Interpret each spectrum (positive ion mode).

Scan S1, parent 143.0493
strong (>30%): 115.0544 [C9H7+ (CO lost)] 143.0493 [C10H7O+ precursor]
medium (5-30%): 79.0181 [C5H3O+ (C5H4 lost)] 88.0233 128.0621 71.0495 125.0235
weak (<5%): 118.9676 85.0650 97.0285 70.0129 107.0858 119.9680 125.0962
What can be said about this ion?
Ion formula C10H7O+; adduct and structure open. (p = 0.94). RT = 603 s

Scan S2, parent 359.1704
strong (>30%): 107.0857 [C8H11+] 163.0395 [C9H7O3+ (C8H20O5 lost)] 323.1495 [C17H23O6+ (2 H2O lost)] 121.1013 [C9H13+] 93.0699 [C7H9+] 219.1385 [C14H19O2+ (C3H8O6 lost)] 85.0651 [C5H9O+] 111.0805 [C7H11O+] 109.1015 [C8H13+] 237.1488 [C14H21O3+ (C3H6O5 lost)] 85.0287 [C4H5O2+] 179.1070 [C11H15O2+ (C6H12O6 lost)] 119.0858 [C9H11+] 261.1271
What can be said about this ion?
Ion C17H27O8+, likely [M+H]+ of C17H26O8; structure open. (p = 0.79). RT = 620 s

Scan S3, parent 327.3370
strong (>30%): 310.3101 [C20H40NO+ (NH3 lost)] 327.3372 [C20H43N2O+ precursor] 72.0811 [C4H10N+]
medium (5-30%): 95.0855 [C7H11+] 225.0399 71.0859 [C5H11+] 256.2635 [C16H34NO+ (C4H9N lost)] 81.0701 [C6H9+] 85.1014 [C6H13+]
weak (<5%): 109.1013 [C8H13+] 239.2366 [C16H31O+ (C4H12N2 lost)] 207.0291 83.0858 [C6H11+] 89.1075 [C4H13N2+]
Best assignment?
Putatively palmitoylputrescine (C20H42N2O, [M+H]+): CCCCCCCCCCCCCCCC(=O)NCCCCN The spectrum does not place double bonds or branches. Compound class: Lipids and lipid-like molecules > Fatty Acyls. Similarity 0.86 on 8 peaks. RT = 622 s

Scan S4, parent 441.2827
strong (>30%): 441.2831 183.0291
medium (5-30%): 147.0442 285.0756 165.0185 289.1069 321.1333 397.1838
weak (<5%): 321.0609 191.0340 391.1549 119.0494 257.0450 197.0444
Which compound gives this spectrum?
Unassigned. RT = 604 s

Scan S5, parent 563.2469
strong (>30%): 563.2472 [C27H40NaO11+ precursor] 519.2570 [C26H40NaO9+ (CO2 lost)]
medium (5-30%): 477.2467 [C24H38NaO8+ (C3H2O3 lost)] 315.1932 [C18H28NaO3+]
weak (<5%): 366.1657 [C17H27NaO7+•] 243.0476 [C8H12NaO7+] 501.2453 [C26H38NaO8+ (CH2O3 lost)] 169.0473 [C6H10NaO4+] 176.0811 459.2359 [C24H36NaO7+ (C3H4O4 lost)] 545.2363 [C27H38NaO10+ (H2O lost)] 287.0374 [C9H12NaO9+] 271.0426 357.2044
Identity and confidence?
Ion C27H40NaO11+, likely [M+Na]+ of C27H40O11; structure open. (p = 0.91). RT = 622 s

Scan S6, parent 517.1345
strong (>30%): 163.0394 [C9H7O3+]
medium (5-30%): 135.0442 [C8H7O2+] 145.0287 [C9H5O2+] 117.0338 [C8H5O+]
weak (<5%): 89.0387 319.0816
Best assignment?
Isochlorogenic acid A, O=C(C=Cc1ccc(O)c(O)c1)OC1CC(O)(C(=O)O)CC(OC(=O)C=Cc2ccc(O)c(O)c2)C1O or a close isomer (C25H24O12, [M+H]+). Class: Organooxygen compounds. (p = 0.95). RT = 624 s.
Candidates for C25H24O12 [M+H]+, with the chance of each: 0.42 Isochlorogenic acid A, O=C(C=Cc1ccc(O)c(O)c1)OC1CC(O)(C(=O)O)CC(OC(=O)C=Cc2ccc(O)c(O)c2)C1O; 0.17 3,4-di-O-caffeoylquinic acid, O=C(C=Cc1ccc(O)c(O)c1)OC1CC(O)(C(=O)O)CC(O)C1OC(=O)C=Cc1ccc(O)c(O)c1; 0.13 Cynarin, O=C(C=Cc1ccc(O)c(O)c1)OC1CC(OC(=O)C=Cc2ccc(O)c(O)c2)(C(=O)O)CC(O)C1O; 0.06 1,4-Dicaffeoylquinic acid, O=C(C=Cc1ccc(O)c(O)c1)OC1C(O)CC(OC(=O)C=Cc2ccc(O)c(O)c2)(C(=O)O)CC1O; 0.22 something else

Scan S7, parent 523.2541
strong (>30%): 275.2005 [C18H27O2+] 173.1328 [C13H17+] 137.0962 [C9H13O+]
medium (5-30%): 119.0857 [C9H11+] 121.1014 [C9H13+] 149.0964 [C10H13O+] 201.1276 [C14H17O+] 257.1900 [C18H25O+] 133.1013 [C10H13+] 85.0649 [C5H9O+] 107.0856 [C8H11+] 145.1013 [C11H13+] 215.1435 [C15H19O+] 161.0964 [C11H13O+]
Which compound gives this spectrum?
Ion formula C27H39O10+; adduct and structure open. (p = 0.91). RT = 623 s

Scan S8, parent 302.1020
strong (>30%): 256.0971 [C15H14NO3+ (CH2O2 lost)]
medium (5-30%): 103.0544 [C8H7+ (C8H9NO5 lost)] 131.0493 [C9H7O+ (C7H9NO4 lost)] 107.0493 [C7H7O+ (C9H9NO4 lost)] 302.1019 [C16H16NO5+ precursor] 164.0344 [C8H6NO3+ (C8H10O2 lost)] 134.0601 [C8H8NO+ (C8H8O4 lost)] 152.0345 [C7H6NO3+ (C9H10O2 lost)] 160.0397 [C9H6NO2+ (C7H10O3 lost)] 238.0865 [C15H12NO2+ (CH2O2 + H2O lost)]
weak (<5%): 79.0546 [C6H7+] 153.0423 124.0397 136.0394
Annotation?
Ion C16H16NO5+, likely [M+H]+ of C16H15NO5; structure open. Class: Carboxylic acids and derivatives. (p = 0.99). RT = 609 s.
Candidates for C16H15NO5 [M+H]+, with the chance of each: 0.14 O=C(O)c1ccc(O)c(NC(Cc2ccccc2)C(=O)O)c1; 0.86 something else

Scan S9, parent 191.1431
strong (>30%): 191.1434 [C13H19O+ precursor] 133.1014 [C10H13+ (C3H6O lost)] 107.0857 [C8H11+ (C5H8O lost)] 173.1329 [C13H17+ (H2O lost)]
medium (5-30%): 121.1014 [C9H13+ (C4H6O lost)] 131.0857 [C10H11+ (C3H8O lost)] 79.0546 [C6H7+ (C7H12O lost)] 81.0702 [C6H9+ (C7H10O lost)] 137.0963 [C9H13O+ (C4H6 lost)] 149.1329 [C11H17+ (C2H2O lost)] 105.0701 [C8H9+ (C5H10O lost)] 135.0806 [C9H11O+ (C4H8 lost)] 93.0701 [C7H9+ (C6H10O lost)] 145.1015 [C11H13+ (C2H6O lost)]
What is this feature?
Ion formula C13H19O+; adduct and structure open. (p = 1.00). RT = 624 s

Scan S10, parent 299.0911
strong (>30%): 179.0341 [C9H7O4+ (C8H8O lost)]
medium (5-30%): 197.0446 [C9H9O5+ (C8H6 lost)] 299.0911 [C17H15O5+ precursor]
weak (<5%): 137.0234 [C7H5O3+ (C10H10O2 lost)] 205.0498
What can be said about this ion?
Best ion formula, uncertain: C17H15O5+. (p = 0.51). RT = 606 s

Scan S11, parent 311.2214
strong (>30%): 293.2110 [C18H29O3+ (H2O lost)] 139.1119 71.0859 [C5H11+] 109.1014 [C8H13+] 151.1120 [C10H15O+ (C8H16O3 lost)] 95.0857 [C7H11+] 99.0806 [C6H11O+]
medium (5-30%): 275.2008 [C18H27O2+ (2 H2O lost)] 93.0700 [C7H9+] 81.0701 [C6H9+] 83.0494 [C5H7O+] 311.2213 [C18H31O4+ precursor] 155.1068 177.1277 [C12H17O+ (C6H14O3 lost)]
What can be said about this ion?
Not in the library, but it fragments like FA 18:2;O offset by +13.9793 = +O -H2. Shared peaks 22, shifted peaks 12. Formula C18H30O4, [M+H]+. The formula is firmer than the structure. RT = 614 s

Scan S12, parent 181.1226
strong (>30%): 181.1227 [C11H17O2+ precursor] 135.1171 [C10H15+ (CH2O2 lost)]
medium (5-30%): 163.1121 [C11H15O+ (H2O lost)] 107.0857 [C8H11+ (C3H6O2 lost)] 121.1014 [C9H13+ (C2H4O2 lost)] 95.0857 [C7H11+ (C4H6O2 lost)] 93.0701 [C7H9+ (C4H8O2 lost)] 145.1015 [C11H13+ (2 H2O lost)] 139.0756 [C8H11O2+ (C3H6 lost)] 111.0443 [C6H7O2+ (C5H10 lost)]
weak (<5%): 81.0702 [C6H9+ (C5H8O2 lost)] 163.0394 125.0599 [C7H9O2+ (C4H8 lost)] 123.0805 [C8H11O+ (C3H6O lost)]
Identity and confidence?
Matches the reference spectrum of Dihydroactinidiolide. Formula C11H16O2, ion [M+H]+, structure CC1(C)CCCC2(C)OC(=O)C=C12. Belongs to Benzofurans. RT = 627 s

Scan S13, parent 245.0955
strong (>30%): 116.0166 [C4H6NOS+ (C6H11NO2 lost)] 245.0959 [C10H17N2O3S+ precursor] 162.0222 [C5H8NO3S+ (C5H9N lost)] 144.0116 [C5H6NO2S+ (C5H11NO lost)]
medium (5-30%): 142.0687 [C7H12NS+ (C3H5NO3 lost)] 86.9901 [C3H3OS+ (C7H14N2O2 lost)] 86.0966 [C5H12N+ (C5H5NO3S lost)] 134.9964 199.0899 [C9H15N2OS+ (CH2O2 lost)]
weak (<5%): 88.0217 [C3H6NS+ (C7H11NO3 lost)] 116.9859 117.0701 [C9H9+ (CH8N2O3S lost)] 100.0218 [C4H6NS+ (C6H11NO3 lost)] 129.0704 [C10H9+ (H8N2O3S lost)]
Annotation?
Ion C10H17N2O3S+, likely [M+H]+ of C10H16N2O3S; structure open. Class: Carboxylic acids and derivatives. (p = 0.84). RT = 605 s

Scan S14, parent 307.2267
strong (>30%): 275.2008 [C18H27O2+ (CH4O lost)] 107.0857 [C8H11+] 81.0702 [C6H9+] 79.0546 [C6H7+] 121.0651 [C8H9O+ (C11H22O2 lost)] 93.0701 [C7H9+] 307.2270 [C19H31O3+ precursor] 105.0701 [C8H9+] 95.0857 [C7H11+] 125.0964 [C8H13O+ (C11H18O2 lost)] 119.0858 [C9H11+ (C10H20O3 lost)] 133.1015 [C10H13+ (C9H18O3 lost)] 91.0544 [C7H7+] 97.1014 [C7H13+]
What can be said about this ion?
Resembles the [M+H-2H2O]+ spectrum of FA 18:2;O3 (m/z 293.2111); the precursor differs by +CH2. 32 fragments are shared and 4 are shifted. Ion formula C19H31O3+. Suggests one more CH2 (methylated form or homolog). The link is tentative. RT = 627 s

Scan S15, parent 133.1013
strong (>30%): 133.1014 [C10H13+ precursor] 105.0701 [C8H9+ (C2H4 lost)]
medium (5-30%): 91.0544 [C7H7+ (C3H6 lost)] 89.0022 98.0075
weak (<5%): 131.0857 118.0779 117.9597 93.0700 [C7H9+ (C3H4 lost)] 79.0545 [C6H7+ (C4H6 lost)] 115.0545 117.0701 [C9H9+ (CH4 lost)] 90.0008 105.0339
Annotation?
Ion formula C10H13+; adduct and structure open. (p = 1.00). RT = 625 s

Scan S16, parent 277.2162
strong (>30%): 277.2162 [C18H29O2+ precursor] 93.0700 [C7H9+ (C11H20O2 lost)] 107.0857 [C8H11+ (C10H18O2 lost)] 135.1170 [C10H15+ (C8H14O2 lost)] 121.1014 [C9H13+ (C9H16O2 lost)]
medium (5-30%): 81.0701 [C6H9+ (C12H20O2 lost)] 79.0545 [C6H7+ (C12H22O2 lost)] 95.0856 [C7H11+ (C11H18O2 lost)] 149.1328 [C11H17+ (C7H12O2 lost)] 109.1013 [C8H13+ (C10H16O2 lost)] 105.0701 [C8H9+ (C10H20O2 lost)] 119.0856 [C9H11+ (C9H18O2 lost)] 91.0543 [C7H7+ (C11H22O2 lost)] 133.1015 [C10H13+ (C8H16O2 lost)]
Which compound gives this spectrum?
Ion formula C18H29O2+; adduct and structure open. (p = 1.00). RT = 616 s

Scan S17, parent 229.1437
strong (>30%): 109.1014 [C8H13+ (C4H8O4 lost)] 229.1430 [C12H21O4+ precursor]
medium (5-30%): 173.1176 [C9H17O3+ (C3H4O lost)] 81.0701 [C6H9+ (C6H12O4 lost)] 155.1068 [C9H15O2+ (C3H6O2 lost)] 91.0544 [C7H7+ (C5H14O4 lost)] 119.0857 [C9H11+ (C3H10O4 lost)] 137.0966 [C9H13O+ (C3H8O3 lost)] 83.0858 [C6H11+ (C6H10O4 lost)] 95.0854 [C7H11+ (C5H10O4 lost)]
weak (<5%): 149.0126 111.0807 [C7H11O+ (C5H10O3 lost)] 85.0650 [C5H9O+ (C7H12O3 lost)] 71.0495 [C4H7O+ (C8H14O3 lost)]
Identity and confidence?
Ion C12H21O4+, likely [M+H]+ of C12H20O4; structure open. (p = 0.92). RT = 604 s

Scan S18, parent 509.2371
strong (>30%): 509.2365 [C24H38NaO10+ precursor] 289.0532 [C9H14NaO9+]
medium (5-30%): 491.2262 [C24H36NaO9+ (H2O lost)] 287.0376 [C9H12NaO9+] 465.2472 [C23H38NaO8+ (CO2 lost)] 245.0634 [C8H14NaO7+]
weak (<5%): 203.0522 243.0477 81.0702 333.2036 93.0701 107.0859 109.1014 227.0529
Best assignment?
Ion C24H38NaO10+, likely [M+Na]+ of C24H38O10; structure open. (p = 0.97). RT = 626 s

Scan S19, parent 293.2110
strong (>30%): 293.2108 [C18H29O3+ precursor] 275.2006 [C18H27O2+ (H2O lost)]
medium (5-30%): 107.0856 [C8H11+ (C10H18O3 lost)] 121.1013 [C9H13+ (C9H16O3 lost)] 123.0442 [C7H7O2+ (C11H22O lost)] 93.0700 [C7H9+] 81.0701 [C6H9+] 179.1069 [C11H15O2+ (C7H14O lost)] 149.0964 [C10H13O+ (C8H16O2 lost)] 95.0857 [C7H11+ (C11H18O3 lost)] 151.1120 [C10H15O+ (C8H14O2 lost)] 109.1014 [C8H13+ (C10H16O3 lost)] 95.0493 [C6H7O+ (C12H22O2 lost)] 125.0963 [C8H13O+ (C10H16O2 lost)]
Which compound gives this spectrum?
Ion formula C18H29O3+; adduct and structure open. (p = 1.00). RT = 623 s

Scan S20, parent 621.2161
strong (>30%): 621.2163 [C28H38NaO14+ precursor] 413.1788 [C18H30NaO9+] 577.2266 [C27H38NaO12+ (CO2 lost)]
medium (5-30%): 371.1684 [C16H28NaO8+] 373.1623 [C19H26NaO6+] 209.1154 [C10H18NaO3+] 457.1691 535.2148 [C25H36NaO11+ (C3H2O3 lost)]
weak (<5%): 295.2262 147.0444 [C9H7O2+] 431.1897 353.1583 187.0369 277.2158
What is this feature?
Ion C28H38NaO14+, likely [M+Na]+ of C28H38O14; structure open. (p = 0.99). RT = 614 s

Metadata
Sample origin: Solanum lycopersicum
MS platform: Q Exactive
This injection: material: Core; extract: methanol-water (1:1); method: Scherzo column, positive ESI, Q Exactive
Title: Tomato Endophyte Positive Mode
Accession: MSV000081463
